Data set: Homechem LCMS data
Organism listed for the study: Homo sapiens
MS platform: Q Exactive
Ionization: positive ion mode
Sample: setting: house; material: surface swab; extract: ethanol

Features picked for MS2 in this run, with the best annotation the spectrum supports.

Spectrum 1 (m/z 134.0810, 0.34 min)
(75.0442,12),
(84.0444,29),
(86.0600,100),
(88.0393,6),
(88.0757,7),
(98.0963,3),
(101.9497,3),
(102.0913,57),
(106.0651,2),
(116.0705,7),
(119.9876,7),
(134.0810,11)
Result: Ion C5H12NO3+, likely [M+H]+ of C5H11NO3; structure open. Estimated probability 0.92.
Peaks:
- m/z 134.0810 C5H12NO3+ precursor
- m/z 116.0705 C5H10NO2+ loss of H2O
- m/z 88.0757 C4H10NO+ loss of CH2O2
- m/z 88.0393 C3H6NO2+ loss of C2H6O
- m/z 86.0600 C4H8NO+ loss of CH4O2
- m/z 84.0444 C4H6NO+ loss of CH6O2
- m/z 75.0442 C3H7O2+ loss of C2H5NO

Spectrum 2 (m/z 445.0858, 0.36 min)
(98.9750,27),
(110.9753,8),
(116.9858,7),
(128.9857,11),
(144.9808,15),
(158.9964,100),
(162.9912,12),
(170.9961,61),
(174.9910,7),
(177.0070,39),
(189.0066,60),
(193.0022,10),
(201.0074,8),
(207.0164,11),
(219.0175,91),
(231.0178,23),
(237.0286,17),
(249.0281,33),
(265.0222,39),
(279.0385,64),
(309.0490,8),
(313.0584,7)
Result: No confident match or formula.

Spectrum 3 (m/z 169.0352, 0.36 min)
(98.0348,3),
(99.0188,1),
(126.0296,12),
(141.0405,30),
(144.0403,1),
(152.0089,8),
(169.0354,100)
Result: Level 2: Uric acid | C5H4N4O3 | [M+H]+ | c1(=O)[nH]c(=O)c2[nH]c(=O)[nH]c2[nH]1. Compound class: Organoheterocyclic compounds > Imidazopyrimidines.
Peaks:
- m/z 169.0354 C5H5N4O3+ precursor
- m/z 141.0405 C4H5N4O2+ loss of CO
- m/z 126.0296 C4H4N3O2+ loss of HNCO
- m/z 99.0188 C3H3N2O2+ loss of C2H2N2O
- m/z 98.0348 C3H4N3O+ loss of C2HNO2

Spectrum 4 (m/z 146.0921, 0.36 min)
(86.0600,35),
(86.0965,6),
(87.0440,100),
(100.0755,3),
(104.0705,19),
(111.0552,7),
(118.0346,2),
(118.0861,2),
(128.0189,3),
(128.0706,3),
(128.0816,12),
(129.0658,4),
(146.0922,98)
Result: C5H11N3O2, seen as [M+H]+. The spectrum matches 4-guanidinobutanoic acid, C(=N)(N)NCCCC(=O)O (MSI level 2). Compound class: Organic acids and derivatives > Carboxylic acids and derivatives.
Peaks:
- m/z 146.0922 C5H12N3O2+ precursor
- m/z 129.0658 C5H9N2O2+ loss of NH3
- m/z 128.0816 C5H10N3O+ loss of H2O
- m/z 111.0552 C5H7N2O+ loss of H2O + NH3
- m/z 104.0705 C4H10NO2+ loss of CH2N2
- m/z 87.0440 C4H7O2+ (*CCCC(=O)O)
- m/z 86.0600 C4H8NO+ loss of CH4N2O

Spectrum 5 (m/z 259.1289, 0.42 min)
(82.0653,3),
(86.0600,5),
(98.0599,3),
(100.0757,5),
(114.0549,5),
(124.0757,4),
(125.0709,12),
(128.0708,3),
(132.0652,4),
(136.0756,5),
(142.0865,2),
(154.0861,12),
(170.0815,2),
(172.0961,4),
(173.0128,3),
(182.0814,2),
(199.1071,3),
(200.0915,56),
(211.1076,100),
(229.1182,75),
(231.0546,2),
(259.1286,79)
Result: Tentative composition C11H19N2O5+. Estimated probability 0.83.
Peaks:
- m/z 259.1286 C11H19N2O5+ precursor
- m/z 229.1182 C10H17N2O4+ loss of CH2O
- m/z 211.1076 C10H15N2O3+ loss of CH4O2
- m/z 200.0915 C9H14NO4+ loss of C2H5NO
- m/z 154.0861 C8H12NO2+
- m/z 136.0756 C8H10NO+
- m/z 125.0709 C6H9N2O+
- m/z 124.0757 C7H10NO+
- m/z 114.0549 C5H8NO2+
- m/z 100.0757 C5H10NO+
- m/z 86.0600 C4H8NO+

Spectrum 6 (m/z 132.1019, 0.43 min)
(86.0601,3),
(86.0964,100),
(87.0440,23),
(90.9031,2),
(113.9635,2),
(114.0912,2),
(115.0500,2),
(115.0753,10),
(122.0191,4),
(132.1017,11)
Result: Ion C6H14NO2+, likely [M+H]+ of C6H13NO2; structure open. Class: Carboxylic acids and derivatives. Estimated probability 0.95.
Structure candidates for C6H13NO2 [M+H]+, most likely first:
- 2-(propylamino)propanoic acid, CCCNC(C)C(=O)O: 9%
- Leucine, CC(C)CC(N)C(=O)O: 9%
- not listed: 82%
Peaks:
- m/z 132.1017 C6H14NO2+ precursor
- m/z 115.0753 C6H11O2+ loss of NH3
- m/z 87.0440 C4H7O2+ loss of C2H7N
- m/z 86.0964 C5H12N+ loss of CH2O2

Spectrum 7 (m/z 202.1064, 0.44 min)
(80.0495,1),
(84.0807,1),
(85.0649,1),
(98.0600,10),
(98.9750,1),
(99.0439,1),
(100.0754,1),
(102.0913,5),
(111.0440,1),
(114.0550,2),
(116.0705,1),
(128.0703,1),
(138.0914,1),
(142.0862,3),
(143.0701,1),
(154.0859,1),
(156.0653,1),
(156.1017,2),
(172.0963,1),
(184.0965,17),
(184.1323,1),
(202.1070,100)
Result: Composition C9H16NO4+; not identified further. Estimated probability 0.95.
Peaks:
- m/z 202.1070 C9H16NO4+ precursor
- m/z 184.0965 C9H14NO3+ loss of H2O
- m/z 172.0963 C8H14NO3+ loss of CH2O
- m/z 156.1017 C8H14NO2+ loss of CH2O2
- m/z 156.0653 C7H10NO3+ loss of C2H6O
- m/z 154.0859 C8H12NO2+ loss of CH4O2
- m/z 143.0701 C7H11O3+ loss of C2H5NO
- m/z 142.0862 C7H12NO2+ loss of C2H4O2
- m/z 138.0914 C8H12NO+ loss of CH2O2 + H2O
- m/z 128.0703 C6H10NO2+ loss of C3H6O2
- m/z 116.0705 C5H10NO2+ loss of C4H6O2
- m/z 114.0550 C5H8NO2+ loss of C4H8O2
- m/z 111.0440 C6H7O2+ loss of C3H9NO2
- m/z 102.0913 C5H12NO+
- m/z 100.0754 C5H10NO+
- m/z 99.0439 C5H7O2+
- m/z 98.0600 C5H8NO+
- m/z 85.0649 C5H9O+
- m/z 84.0807 C5H10N+
- m/z 80.0495 C5H6N+

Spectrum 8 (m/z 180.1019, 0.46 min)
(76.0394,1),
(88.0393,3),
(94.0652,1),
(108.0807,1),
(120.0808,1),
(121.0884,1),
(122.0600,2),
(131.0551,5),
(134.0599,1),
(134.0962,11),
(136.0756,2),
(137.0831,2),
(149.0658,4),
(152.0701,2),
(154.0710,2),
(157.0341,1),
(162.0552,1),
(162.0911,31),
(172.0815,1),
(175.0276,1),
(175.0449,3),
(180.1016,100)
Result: Composition C10H14NO2+; not identified further. Estimated probability 0.99.
Peaks:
- m/z 180.1016 C10H14NO2+ precursor
- m/z 162.0911 C10H12NO+ loss of H2O
- m/z 152.0701 C8H10NO2+ loss of C2H4
- m/z 136.0756 C8H10NO+ loss of C2H4O
- m/z 134.0962 C9H12N+ loss of CH2O2
- m/z 134.0599 C8H8NO+ loss of C2H6O
- m/z 122.0600 C7H8NO+ loss of C3H6O
- m/z 120.0808 C8H10N+ loss of C2H4O2
- m/z 94.0652 C6H8N+ loss of C4H6O2
- m/z 88.0393 C3H6NO2+ loss of C7H8

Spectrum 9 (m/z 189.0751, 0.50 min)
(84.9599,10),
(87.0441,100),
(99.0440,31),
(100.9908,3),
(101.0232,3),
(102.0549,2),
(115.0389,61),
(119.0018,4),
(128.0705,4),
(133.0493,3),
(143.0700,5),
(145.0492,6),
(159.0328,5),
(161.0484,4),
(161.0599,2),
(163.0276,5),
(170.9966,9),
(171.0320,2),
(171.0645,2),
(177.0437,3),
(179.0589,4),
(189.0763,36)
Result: Composition C8H13O5+; not identified further. Estimated probability 1.00.
Peaks:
- m/z 189.0763 C8H13O5+ precursor
- m/z 145.0492 C6H9O4+ loss of C2H4O
- m/z 143.0700 C7H11O3+ loss of CH2O2
- m/z 115.0389 C5H7O3+ loss of C3H6O2
- m/z 99.0440 C5H7O2+ loss of C3H6O3
- m/z 87.0441 C4H7O2+

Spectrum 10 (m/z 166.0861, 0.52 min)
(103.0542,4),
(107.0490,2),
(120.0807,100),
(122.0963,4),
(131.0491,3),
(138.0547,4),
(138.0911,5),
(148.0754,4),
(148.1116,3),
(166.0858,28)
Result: Composition C9H12NO2+; not identified further. Class: Carboxylic acids and derivatives. Estimated probability 1.00.
Peaks:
- m/z 166.0858 C9H12NO2+ precursor
- m/z 148.0754 C9H10NO+ loss of H2O
- m/z 138.0911 C8H12NO+ loss of CO
- m/z 138.0547 C7H8NO2+ loss of C2H4
- m/z 120.0807 C8H10N+ loss of CH2O2

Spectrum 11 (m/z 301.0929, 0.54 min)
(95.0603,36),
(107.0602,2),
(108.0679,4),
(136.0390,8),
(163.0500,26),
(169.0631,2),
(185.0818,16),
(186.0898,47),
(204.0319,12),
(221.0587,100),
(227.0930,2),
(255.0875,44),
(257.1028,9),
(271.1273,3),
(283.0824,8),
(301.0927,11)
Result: Ion C14H13N4O4+, likely [M+H]+ of C14H12N4O4; structure open. Estimated probability 0.95.
Structure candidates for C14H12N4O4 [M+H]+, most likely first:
- O=C(O)C(Cc1cnc[nH]1)n1c(=O)[nH]c2ccccc2c1=O (in silico): 18%
- not listed: 82%
Peaks:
- m/z 301.0927 C14H13N4O4+ precursor
- m/z 283.0824 C14H11N4O3+ loss of H2O
- m/z 257.1028 C13H13N4O2+ loss of CO2
- m/z 255.0875 C13H11N4O2+ loss of CH2O2
- m/z 221.0587 C13H7N3O+•
- m/z 186.0898 C10H10N4+•
- m/z 185.0818 C10H9N4+
- m/z 163.0500 C8H7N2O2+
- m/z 136.0390 C7H6NO2+
- m/z 95.0603 C5H7N2+

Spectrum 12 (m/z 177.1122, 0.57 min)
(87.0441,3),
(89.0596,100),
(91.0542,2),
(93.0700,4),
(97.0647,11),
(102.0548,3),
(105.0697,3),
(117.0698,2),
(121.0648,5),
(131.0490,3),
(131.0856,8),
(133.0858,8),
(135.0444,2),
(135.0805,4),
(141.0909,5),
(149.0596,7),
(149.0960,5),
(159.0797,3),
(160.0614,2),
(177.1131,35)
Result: Composition C8H17O4+; not identified further. Estimated probability 1.00.
Peaks:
- m/z 177.1131 C8H17O4+ precursor
- m/z 141.0909 C8H13O2+ loss of 2 H2O
- m/z 133.0858 C6H13O3+ loss of C2H4O
- m/z 97.0647 C6H9O+ loss of C2H8O3
- m/z 89.0596 C4H9O2+ loss of C4H8O2

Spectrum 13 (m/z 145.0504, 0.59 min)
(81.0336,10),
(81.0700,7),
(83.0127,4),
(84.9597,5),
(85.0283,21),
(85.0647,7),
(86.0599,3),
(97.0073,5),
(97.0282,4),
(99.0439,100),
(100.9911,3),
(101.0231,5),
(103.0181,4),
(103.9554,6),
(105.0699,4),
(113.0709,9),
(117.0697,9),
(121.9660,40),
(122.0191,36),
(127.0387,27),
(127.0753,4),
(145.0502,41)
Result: Composition C6H9O4+; not identified further. Estimated probability 1.00.
Peaks:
- m/z 145.0502 C6H9O4+ precursor
- m/z 127.0387 C6H7O3+ loss of H2O
- m/z 101.0231 C4H5O3+ loss of C2H4O
- m/z 99.0439 C5H7O2+ loss of CH2O2
- m/z 85.0283 C4H5O2+ loss of C2H4O2
- m/z 83.0127 C4H3O2+ loss of C2H6O2
- m/z 81.0336 C5H5O+ loss of CH2O2 + H2O

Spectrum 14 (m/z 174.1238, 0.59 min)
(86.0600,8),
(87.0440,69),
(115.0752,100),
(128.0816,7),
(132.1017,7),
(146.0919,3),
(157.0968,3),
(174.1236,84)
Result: Composition C7H16N3O2+; not identified further. Class: Carboxylic acids and derivatives. Estimated probability 1.00.
Peaks:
- m/z 174.1236 C7H16N3O2+ precursor
- m/z 132.1017 C6H14NO2+ loss of CH2N2
- m/z 128.0816 C5H10N3O+ loss of C2H6O
- m/z 115.0752 C6H11O2+ loss of CH5N3
- m/z 87.0440 C4H7O2+ loss of C3H9N3
- m/z 86.0600 C4H8NO+ loss of C3H8N2O

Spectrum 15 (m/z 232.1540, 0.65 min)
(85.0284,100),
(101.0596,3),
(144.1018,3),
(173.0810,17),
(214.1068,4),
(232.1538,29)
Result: Fragments are those of a acylcarnitine. Mass fits CAR 4:0, C11H21NO4, as [M+H]+.
Peaks:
- m/z 232.1538 C11H22NO4+ precursor
- m/z 173.0810 C8H13O4+ loss of C3H9N
- m/z 85.0284 C4H5O2+

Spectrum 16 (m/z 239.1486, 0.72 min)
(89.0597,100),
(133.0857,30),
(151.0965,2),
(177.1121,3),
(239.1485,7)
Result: Composition C10H23O6+; not identified further. Class: Organooxygen compounds. Possibly formed in the source. Estimated probability 1.00.
Peaks:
- m/z 239.1485 C10H23O6+ precursor
- m/z 133.0857 C6H13O3+
- m/z 89.0597 C4H9O2+

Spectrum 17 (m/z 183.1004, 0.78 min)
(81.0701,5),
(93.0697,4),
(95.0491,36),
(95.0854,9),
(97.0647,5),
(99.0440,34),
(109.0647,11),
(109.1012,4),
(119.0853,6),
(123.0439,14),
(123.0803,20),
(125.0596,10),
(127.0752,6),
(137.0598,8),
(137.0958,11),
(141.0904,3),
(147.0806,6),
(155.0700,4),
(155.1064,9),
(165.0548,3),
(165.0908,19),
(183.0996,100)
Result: Unassigned.

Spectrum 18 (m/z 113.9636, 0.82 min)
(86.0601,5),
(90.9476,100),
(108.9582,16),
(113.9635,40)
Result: No confident match or formula.

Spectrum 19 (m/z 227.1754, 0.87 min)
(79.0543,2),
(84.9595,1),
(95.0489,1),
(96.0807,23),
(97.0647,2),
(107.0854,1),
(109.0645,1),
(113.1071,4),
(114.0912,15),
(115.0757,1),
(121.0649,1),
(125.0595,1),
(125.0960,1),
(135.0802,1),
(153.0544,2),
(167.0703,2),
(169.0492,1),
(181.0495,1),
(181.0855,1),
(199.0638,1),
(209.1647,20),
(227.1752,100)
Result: Composition C12H23N2O2+; not identified further. Estimated probability 0.99.
Peaks:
- m/z 227.1752 C12H23N2O2+ precursor
- m/z 209.1647 C12H21N2O+ loss of H2O
- m/z 115.0757 C6H11O2+
- m/z 114.0912 C6H12NO+
- m/z 113.1071 C6H13N2+
- m/z 97.0647 C6H9O+
- m/z 96.0807 C6H10N+
- m/z 95.0489 C6H7O+
- m/z 79.0543 C6H7+

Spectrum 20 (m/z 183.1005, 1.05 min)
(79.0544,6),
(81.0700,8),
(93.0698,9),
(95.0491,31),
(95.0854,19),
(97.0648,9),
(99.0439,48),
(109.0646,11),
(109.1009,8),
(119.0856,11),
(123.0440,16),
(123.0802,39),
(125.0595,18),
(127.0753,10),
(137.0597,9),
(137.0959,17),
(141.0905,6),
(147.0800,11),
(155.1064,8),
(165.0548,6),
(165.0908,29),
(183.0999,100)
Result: Not annotated.
